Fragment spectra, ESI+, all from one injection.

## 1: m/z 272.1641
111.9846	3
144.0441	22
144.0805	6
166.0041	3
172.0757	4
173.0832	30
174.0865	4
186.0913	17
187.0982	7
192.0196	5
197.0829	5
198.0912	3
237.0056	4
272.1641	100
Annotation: Ion C17H22NO2+, likely [M+H]+ of C17H21NO2; structure open. Likely class: Quinolines and derivatives. RT 442 s.
Assigned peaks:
272.1641 = C17H22NO2+ (precursor)
198.0912 = C13H12NO+ (loss of C4H10O)
197.0829 = C13H11NO+•
187.0982 = C12H13NO+•
186.0913 = C12H12NO+ (loss of C5H10O)
173.0832 = C11H11NO+•
172.0757 = C11H10NO+
144.0805 = C10H10N+
144.0441 = C9H6NO+

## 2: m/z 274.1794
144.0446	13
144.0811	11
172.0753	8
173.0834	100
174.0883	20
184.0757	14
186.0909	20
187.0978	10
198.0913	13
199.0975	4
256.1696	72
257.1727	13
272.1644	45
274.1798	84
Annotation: Level 3: related to the [M+H]+ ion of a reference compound, CCCCCCCCCc1c(C)c(O)c2ccccc2[n+]1[O-], with -C2H4 (-28.0313 Da). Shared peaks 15, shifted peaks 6. Formula C17H23NO2, [M+H]+. The scaffold is a hypothesis. RT 446 s.
Assigned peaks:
274.1798 = C17H24NO2+ (precursor)
256.1696 = C17H22NO+ (loss of H2O)
186.0909 = C12H12NO+ (loss of C5H12O)
173.0834 = C11H11NO+•
172.0753 = C11H10NO+
144.0811 = C10H10N+
144.0446 = C9H6NO+

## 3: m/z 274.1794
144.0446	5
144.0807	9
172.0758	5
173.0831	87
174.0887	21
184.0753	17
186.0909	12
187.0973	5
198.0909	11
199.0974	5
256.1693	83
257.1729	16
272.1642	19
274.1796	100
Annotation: Ion C17H24NO2+, likely [M+H]+ of C17H23NO2; structure open. Likely class: Quinolines and derivatives. RT 448 s.
Ranked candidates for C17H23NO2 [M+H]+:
Cc1c(CCCCCCCO)[nH]c2ccccc2c1=O (in silico) 0.10
Cc1c(CCCCCC(C)O)[nH]c2ccccc2c1=O (in silico) 0.03
something else 0.87
Assigned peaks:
274.1796 = C17H24NO2+ (precursor)
256.1693 = C17H22NO+ (loss of H2O)
186.0909 = C12H12NO+ (loss of C5H12O)
173.0831 = C11H11NO+•
172.0758 = C11H10NO+
144.0807 = C10H10N+
144.0446 = C9H6NO+

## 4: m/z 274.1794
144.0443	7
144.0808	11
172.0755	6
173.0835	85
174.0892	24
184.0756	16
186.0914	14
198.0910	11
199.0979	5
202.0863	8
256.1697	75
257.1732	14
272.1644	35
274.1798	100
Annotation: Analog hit: a known compound | CCCCCCCCCc1c(C)c(O)c2ccccc2[n+]1[O-] | [M+H]+ | delta -28.0313 | -C2H4. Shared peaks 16, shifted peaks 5. Formula C17H23NO2, [M+H]+. The scaffold is a hypothesis. RT 449 s.
Assigned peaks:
274.1798 = C17H24NO2+ (precursor)
256.1697 = C17H22NO+ (loss of H2O)
202.0863 = C12H12NO2+ (loss of C5H12)
186.0914 = C12H12NO+ (loss of C5H12O)
173.0835 = C11H11NO+•
172.0755 = C11H10NO+
144.0808 = C10H10N+
144.0443 = C9H6NO+

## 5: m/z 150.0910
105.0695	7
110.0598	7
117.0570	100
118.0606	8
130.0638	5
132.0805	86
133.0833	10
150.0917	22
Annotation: Ion C9H12NO+, likely [M+H]+ of C9H11NO; structure open. RT 449 s.
Ranked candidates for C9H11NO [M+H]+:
Cathinone, CC(N)C(=O)c1ccccc1 0.37
2-amino-1-(4-methylphenyl)ethanone, Cc1ccc(C(=O)CN)cc1 0.05
2-(methylamino)-1-phenylethanone, CNCC(=O)c1ccccc1 0.04
something else 0.54
Assigned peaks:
150.0917 = C9H12NO+ (precursor)
132.0805 = C9H10N+ (loss of H2O)
117.0570 = C8H7N+•
110.0598 = C6H8NO+ (loss of C3H4)
105.0695 = C8H9+ (loss of CH3NO)

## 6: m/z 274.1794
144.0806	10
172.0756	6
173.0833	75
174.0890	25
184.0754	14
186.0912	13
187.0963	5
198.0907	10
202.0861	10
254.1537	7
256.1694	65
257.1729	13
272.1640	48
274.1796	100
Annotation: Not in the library, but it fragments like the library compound (CCCCCCCCCc1c(C)c(O)c2ccccc2[n+]1[O-]) offset by -28.0313 = -C2H4. 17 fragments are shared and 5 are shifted. Likely C17H23NO2, observed as [M+H]+. The scaffold is a hypothesis. RT 452 s.
Assigned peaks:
274.1796 = C17H24NO2+ (precursor)
256.1694 = C17H22NO+ (loss of H2O)
202.0861 = C12H12NO2+ (loss of C5H12)
186.0912 = C12H12NO+ (loss of C5H12O)
173.0833 = C11H11NO+•
172.0756 = C11H10NO+
144.0806 = C10H10N+

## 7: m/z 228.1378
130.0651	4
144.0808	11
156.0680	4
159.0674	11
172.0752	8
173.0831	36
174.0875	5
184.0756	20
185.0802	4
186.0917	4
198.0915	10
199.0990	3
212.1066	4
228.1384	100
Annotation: Formula only (level 4): C15H17NO, [M+H]+. RT 453 s.
Assigned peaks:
228.1384 = C15H18NO+ (precursor)
212.1066 = C14H14NO+ (loss of CH4)
198.0915 = C13H12NO+ (loss of C2H6)
186.0917 = C12H12NO+ (loss of C3H6)
184.0756 = C12H10NO+ (loss of C3H8)
173.0831 = C11H11NO+•
172.0752 = C11H10NO+ (loss of C4H8)
159.0674 = C10H9NO+•
144.0808 = C10H10N+ (loss of C5H8O)
130.0651 = C9H8N+ (loss of C6H10O)

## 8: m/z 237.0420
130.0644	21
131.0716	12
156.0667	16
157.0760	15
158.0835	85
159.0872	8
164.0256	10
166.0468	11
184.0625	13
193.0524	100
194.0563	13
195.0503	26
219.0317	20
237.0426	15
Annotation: Ion formula C11H10ClN2O2+; adduct and structure open. RT 455 s.
Assigned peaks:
237.0426 = C11H10ClN2O2+ (precursor)
219.0317 = C11H8ClN2O+ (loss of H2O)
193.0524 = C10H10ClN2+ (loss of CO2)
184.0625 = C11H8N2O+•
164.0256 = C9H7ClN+ (loss of C2H3NO2)
158.0835 = C10H10N2+•
157.0760 = C10H9N2+ (loss of CHClO2)
130.0644 = C9H8N+

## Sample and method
Source: Burkholderia
Mass spectrometer: impact
Medium: LB
Extract: ethyl acetate
Time: 48 h
Project: Burkholderia trimethoprim LB
